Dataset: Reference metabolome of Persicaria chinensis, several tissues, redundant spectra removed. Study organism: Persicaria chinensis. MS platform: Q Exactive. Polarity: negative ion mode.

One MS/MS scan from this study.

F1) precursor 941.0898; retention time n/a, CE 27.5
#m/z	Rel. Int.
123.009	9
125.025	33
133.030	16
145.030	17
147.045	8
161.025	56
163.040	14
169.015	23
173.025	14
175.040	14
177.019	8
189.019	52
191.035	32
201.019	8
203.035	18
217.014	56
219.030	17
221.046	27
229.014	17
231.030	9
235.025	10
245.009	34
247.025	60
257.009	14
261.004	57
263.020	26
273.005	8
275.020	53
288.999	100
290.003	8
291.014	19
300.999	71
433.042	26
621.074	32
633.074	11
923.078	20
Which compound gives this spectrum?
The ion is C40H29O27-.
Peak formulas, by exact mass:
  m/z 125.025 C6H5O3-
  m/z 133.030 C8H5O2-
  m/z 145.030 C9H5O2-
  m/z 147.045 C9H7O2-
  m/z 161.025 C9H5O3-
  m/z 163.040 C9H7O3-
  m/z 169.015 C7H5O5-
  m/z 175.040 C10H7O3-
  m/z 177.019 C9H5O4-
  m/z 191.035 C10H7O4-
  m/z 203.035 C11H7O4-
  m/z 219.030 C11H7O5-
  m/z 221.046 C11H9O5-
  m/z 231.030 C12H7O5-
  m/z 235.025 C11H7O6-
  m/z 247.025 C12H7O6-
  m/z 263.020 C12H7O7-
  m/z 275.020 C13H7O7-
  m/z 291.014 C13H7O8-
  m/z 433.042 C19H13O12-
  m/z 621.074 C26H21O18-
  m/z 633.074 C27H21O18-
  m/z 923.078 C40H27O26- (H2O lost)
